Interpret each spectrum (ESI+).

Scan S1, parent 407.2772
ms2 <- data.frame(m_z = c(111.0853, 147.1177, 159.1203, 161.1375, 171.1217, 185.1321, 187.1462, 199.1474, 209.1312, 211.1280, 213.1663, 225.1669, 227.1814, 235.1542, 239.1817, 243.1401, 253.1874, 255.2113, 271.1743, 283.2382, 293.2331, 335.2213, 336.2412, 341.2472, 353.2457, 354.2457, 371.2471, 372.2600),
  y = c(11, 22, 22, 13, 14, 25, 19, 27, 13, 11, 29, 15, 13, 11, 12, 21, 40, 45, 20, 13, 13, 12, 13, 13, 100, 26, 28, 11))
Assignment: Composition C24H39O5+; not identified further. Estimated probability 0.98. Observed at 4.5 min.
Assigned peaks: 353.2457 = C24H33O2+ loss of 3 H2O; 341.2472 = C23H33O2+ loss of CH6O3; 335.2213 = C20H31O4+ loss of C4H8O; 293.2331 = C15H33O5+ loss of C9H6; 255.2113 = C19H27+ loss of C5H12O5; 235.1542 = C11H23O5+ loss of C13H16; 227.1814 = C17H23+ loss of C7H16O5; 213.1663 = C16H21+ loss of C8H18O5; 209.1312 = C16H17+ loss of C8H22O5; 199.1474 = C15H19+; 185.1321 = C14H17+; 147.1177 = C11H15+

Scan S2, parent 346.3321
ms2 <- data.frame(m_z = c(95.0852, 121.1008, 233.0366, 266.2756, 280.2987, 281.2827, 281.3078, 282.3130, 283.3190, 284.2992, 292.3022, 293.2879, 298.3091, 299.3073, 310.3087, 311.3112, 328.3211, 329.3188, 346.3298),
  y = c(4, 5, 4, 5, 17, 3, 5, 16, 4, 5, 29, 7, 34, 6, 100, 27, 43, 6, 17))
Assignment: C20H44NO3+; most likely C20H43NO3 as [M+H]+. No structure assigned. Estimated probability 0.97. Observed at 5.6 min.
Assigned peaks: 346.3298 = C20H44NO3+ (precursor); 328.3211 = C20H42NO2+ loss of H2O; 310.3087 = C20H40NO+ loss of 2 H2O; 298.3091 = C19H40NO+ loss of CH4O2; 292.3022 = C20H38N+ loss of 3 H2O; 280.2987 = C19H38N+ loss of CH6O3; 121.1008 = C9H13+

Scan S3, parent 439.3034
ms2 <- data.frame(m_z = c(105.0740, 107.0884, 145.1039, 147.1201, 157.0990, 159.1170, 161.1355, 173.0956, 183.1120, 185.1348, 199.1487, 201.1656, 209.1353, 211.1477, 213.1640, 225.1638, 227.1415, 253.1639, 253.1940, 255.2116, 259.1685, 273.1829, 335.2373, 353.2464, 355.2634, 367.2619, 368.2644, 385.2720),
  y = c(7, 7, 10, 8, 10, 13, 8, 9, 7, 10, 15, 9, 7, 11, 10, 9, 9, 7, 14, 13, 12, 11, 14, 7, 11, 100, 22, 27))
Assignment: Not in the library, but it fragments like 3alpha,6beta,7beta,12alpha-Tetrahydroxy-5beta-cholan-24-oic Acid (CC(CCC(=O)O)C1CCC2C3C(O)C(O)C4CC(O)CCC4(C)C3CC(O)C12C) offset by +14.0157 = +CH2. Ion C25H43O6+, neutral C25H42O6. The formula is firmer than the structure. Observed at 5.0 min.
Assigned peaks: 385.2720 = C25H37O3+ loss of 3 H2O; 367.2619 = C25H35O2+ loss of H8O4; 355.2634 = C24H35O2+ loss of CH8O4; 353.2464 = C24H33O2+ loss of CH10O4; 335.2373 = C24H31O+ loss of CH12O5; 253.1639 = C11H25O6+ loss of C14H18; 225.1638 = C17H21+; 213.1640 = C16H21+; 211.1477 = C16H19+; 199.1487 = C15H19+; 185.1348 = C14H17+; 159.1170 = C12H15+

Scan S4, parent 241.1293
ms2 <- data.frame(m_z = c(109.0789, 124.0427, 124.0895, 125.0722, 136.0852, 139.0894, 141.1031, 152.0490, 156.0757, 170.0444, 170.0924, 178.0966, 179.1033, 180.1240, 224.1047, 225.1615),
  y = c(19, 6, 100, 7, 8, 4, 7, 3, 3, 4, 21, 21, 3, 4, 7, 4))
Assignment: C10H17N4O3+; most likely C10H16N4O3 as [M+H]+. No structure assigned. Estimated probability 0.99. Observed at 0.9 min.
Assigned peaks: 224.1047 = C10H14N3O3+ loss of NH3; 178.0966 = C9H12N3O+ loss of CH5NO2; 170.0924 = C7H12N3O2+ loss of C3H5NO; 141.1031 = C7H13N2O+ loss of C3H4N2O2; 125.0722 = C6H9N2O+ loss of C4H8N2O2
Possible structures for C10H16N4O3 [M+H]+ (probability): Balenine, Cn1cnc(CC(NC(=O)CCN)C(=O)O)c1 0.25; Anserine, Cn1cncc1CC(NC(=O)CCN)C(=O)O 0.05; other 0.70

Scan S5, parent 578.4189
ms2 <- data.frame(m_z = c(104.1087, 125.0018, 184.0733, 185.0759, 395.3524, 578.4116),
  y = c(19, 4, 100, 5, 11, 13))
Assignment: LPC 22:1, C30H60NO7P, [M+H]+; lysophosphatidylcholine by its class-specific fragments. Observed at 7.0 min.
Assigned peaks: 395.3524 = C25H47O3+ loss of C5H14NO4P; 184.0733 = C5H15NO4P+; 104.1087 = C5H14NO+

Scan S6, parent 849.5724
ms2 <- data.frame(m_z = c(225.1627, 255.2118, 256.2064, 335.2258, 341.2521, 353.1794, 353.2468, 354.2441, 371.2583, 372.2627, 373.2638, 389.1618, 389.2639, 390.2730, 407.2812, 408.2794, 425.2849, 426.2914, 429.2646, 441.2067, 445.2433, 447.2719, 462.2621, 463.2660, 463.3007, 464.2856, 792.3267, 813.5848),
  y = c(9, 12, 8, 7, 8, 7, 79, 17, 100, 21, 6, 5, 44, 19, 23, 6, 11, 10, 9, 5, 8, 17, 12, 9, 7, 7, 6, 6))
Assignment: Composition C48H81O12+; not identified further. Estimated probability 0.98. Observed at 4.5 min.
Assigned peaks: 463.3007 = C34H39O+; 463.2660 = C33H35O2+; 445.2433 = C22H37O9+; 441.2067 = C29H29O4+; 429.2646 = C26H37O5+; 425.2849 = C31H37O+; 407.2812 = C24H39O5+; 389.1618 = C21H25O7+; 371.2583 = C24H35O3+; 353.2468 = C24H33O2+; 353.1794 = C15H29O9+; 335.2258 = C20H31O4+; 255.2118 = C19H27+; 225.1627 = C17H21+

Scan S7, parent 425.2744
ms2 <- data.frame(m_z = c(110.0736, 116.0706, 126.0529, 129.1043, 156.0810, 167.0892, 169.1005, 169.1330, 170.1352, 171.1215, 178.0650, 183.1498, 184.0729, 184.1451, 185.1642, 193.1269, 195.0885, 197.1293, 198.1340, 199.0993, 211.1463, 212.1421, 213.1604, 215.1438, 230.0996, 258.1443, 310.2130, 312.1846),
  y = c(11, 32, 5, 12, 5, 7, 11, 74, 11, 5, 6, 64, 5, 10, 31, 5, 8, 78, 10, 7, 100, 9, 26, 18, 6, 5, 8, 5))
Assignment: C21H37N4O5+; most likely C21H36N4O5 as [M+H]+. No structure assigned. Estimated probability 0.93. Observed at 3.4 min.
Assigned peaks: 310.2130 = C16H28N3O3+ loss of C5H9NO2; 258.1443 = C11H20N3O4+ loss of C10H17NO; 215.1438 = C15H19O+; 213.1604 = C11H21N2O2+; 211.1463 = C11H19N2O2+; 199.0993 = C11H11N4+; 197.1293 = C10H17N2O2+; 195.0885 = C8H11N4O2+; 185.1642 = C10H21N2O+; 184.1451 = C9H18N3O+; 184.0729 = C7H10N3O3+; 183.1498 = C10H19N2O+; 178.0650 = C13H8N+; 169.1330 = C9H17N2O+; 169.1005 = C13H13+; 156.0810 = C11H10N+; 116.0706 = C5H10NO2+
Possible structures for C21H36N4O5 [M+H]+ (probability): CC(C)CC(N)C(=O)N1CCCC1C(=O)NC(C(=O)N1CCCC1C(=O)O)C(C)C (in silico) 0.14; CCC(C)C(N)C(=O)N1CCCC1C(=O)NC(C(=O)N1CCCC1C(=O)O)C(C)C (in silico) 0.04; other 0.82

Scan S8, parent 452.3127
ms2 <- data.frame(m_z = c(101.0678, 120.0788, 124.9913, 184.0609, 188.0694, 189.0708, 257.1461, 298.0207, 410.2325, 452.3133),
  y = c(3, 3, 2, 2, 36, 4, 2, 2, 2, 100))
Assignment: C27H43NNaO3+; most likely C27H43NO3 as [M+Na]+. No structure assigned. Another ion of the same compound would help confirm this. Estimated probability 0.93. Observed at 7.5 min.
Assigned peaks: 452.3133 = C27H43NNaO3+ (precursor); 188.0694 = C9H11NNaO2+; 120.0788 = C6H11NNa+

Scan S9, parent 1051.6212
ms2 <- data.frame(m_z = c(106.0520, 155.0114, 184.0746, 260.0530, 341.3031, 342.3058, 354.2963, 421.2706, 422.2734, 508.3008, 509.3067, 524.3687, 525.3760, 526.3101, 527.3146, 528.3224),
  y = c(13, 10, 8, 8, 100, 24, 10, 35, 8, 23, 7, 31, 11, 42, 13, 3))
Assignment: Composition C48H97N2O18P2+; not identified further. Estimated probability 0.95. Observed at 6.5 min.
Assigned peaks: 341.3031 = C21H41O3+; 260.0530 = C6H15NO8P+; 155.0114 = C3H8O5P+

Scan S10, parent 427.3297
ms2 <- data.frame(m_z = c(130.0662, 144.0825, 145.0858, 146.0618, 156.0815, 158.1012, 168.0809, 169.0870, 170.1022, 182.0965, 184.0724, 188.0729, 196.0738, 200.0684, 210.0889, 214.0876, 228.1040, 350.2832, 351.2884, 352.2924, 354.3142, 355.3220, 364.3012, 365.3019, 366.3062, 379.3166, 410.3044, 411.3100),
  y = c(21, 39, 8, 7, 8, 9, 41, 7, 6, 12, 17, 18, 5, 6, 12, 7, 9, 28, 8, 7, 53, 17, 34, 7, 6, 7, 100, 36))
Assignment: C27H43N2O2+; most likely C27H42N2O2 as [M+H]+. No structure assigned. Estimated probability 0.91. Observed at 6.3 min.
Assigned peaks: 410.3044 = C27H40NO2+ loss of NH3; 364.3012 = C26H38N+ loss of CH5NO2; 354.3142 = C25H40N+ loss of C2H3NO2; 350.2832 = C25H36N+ loss of C2H7NO2; 228.1040 = C14H14NO2+ loss of C13H29N; 214.0876 = C13H12NO2+; 188.0729 = C11H10NO2+; 182.0965 = C13H12N+; 168.0809 = C12H10N+; 156.0815 = C11H10N+; 146.0618 = C9H8NO+; 144.0825 = C10H10N+; 130.0662 = C9H8N+
Possible structures for C27H42N2O2 [M+H]+ (probability): CCCCCCCCCCCCCCCC1NC(C(=O)O)Cc2c1[nH]c1ccccc21 (in silico) 0.21; other 0.79

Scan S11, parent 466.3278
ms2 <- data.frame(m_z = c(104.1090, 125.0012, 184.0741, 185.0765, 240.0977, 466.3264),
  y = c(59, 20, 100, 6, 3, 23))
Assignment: C23H49NO6P+; most likely C23H48NO6P as [M+H]+. No structure assigned. Estimated probability 0.96. Observed at 5.5 min.
Assigned peaks: 466.3264 = C23H49NO6P+ (precursor); 184.0741 = C5H15NO4P+; 125.0012 = C2H6O4P+

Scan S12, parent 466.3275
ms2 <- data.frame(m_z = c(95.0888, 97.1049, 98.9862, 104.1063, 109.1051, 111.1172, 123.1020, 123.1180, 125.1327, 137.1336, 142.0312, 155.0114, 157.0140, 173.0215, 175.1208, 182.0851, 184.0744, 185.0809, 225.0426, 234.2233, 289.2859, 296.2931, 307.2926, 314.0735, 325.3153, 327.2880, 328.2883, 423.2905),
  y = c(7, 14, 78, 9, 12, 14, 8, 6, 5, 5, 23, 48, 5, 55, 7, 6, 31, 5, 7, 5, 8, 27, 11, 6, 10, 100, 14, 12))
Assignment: Composition C23H49NO6P+; not identified further. Estimated probability 0.98. Observed at 6.1 min.
Assigned peaks: 423.2905 = C21H44O6P+ loss of C2H5N; 328.2883 = C19H38NO3+ loss of C4H11O3P; 327.2880 = C20H39O3+ loss of C3H10NO3P; 296.2931 = C19H38NO+ loss of C4H11O5P; 234.2233 = C16H28N+; 184.0744 = C5H15NO4P+; 173.0215 = C3H10O6P+; 155.0114 = C3H8O5P+; 137.1336 = C10H17+; 125.1327 = C9H17+; 123.1180 = C9H15+; 111.1172 = C8H15+; 104.1063 = C5H14NO+

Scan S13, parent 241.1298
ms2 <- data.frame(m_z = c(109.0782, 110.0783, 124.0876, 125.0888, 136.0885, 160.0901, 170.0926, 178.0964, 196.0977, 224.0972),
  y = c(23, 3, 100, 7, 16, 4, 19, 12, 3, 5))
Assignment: C10H17N4O3+; most likely C10H16N4O3 as [M+H]+. No structure assigned. Likely class: Peptidomimetics. Estimated probability 0.98. Observed at 0.3 min.
Assigned peaks: 178.0964 = C9H12N3O+ loss of CH5NO2; 170.0926 = C7H12N3O2+ loss of C3H5NO; 124.0876 = C6H10N3+ loss of C4H7NO3
Possible structures for C10H16N4O3 [M+H]+ (probability): Balenine, Cn1cnc(CC(NC(=O)CCN)C(=O)O)c1 0.10; Anserine, Cn1cncc1CC(NC(=O)CCN)C(=O)O 0.10; 2-(3-aminopropanoylamino)-3-(4H-imidazol-4-yl)butanoic acid, CC(C1C=NC=N1)C(NC(=O)CCN)C(=O)O 0.05; other 0.75

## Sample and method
Source given for the study: animalia
Instrument: maXis
Preparation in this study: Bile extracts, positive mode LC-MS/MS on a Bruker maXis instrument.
Material: bile
Method: positive mode LC-MS/MS, maXis
Title: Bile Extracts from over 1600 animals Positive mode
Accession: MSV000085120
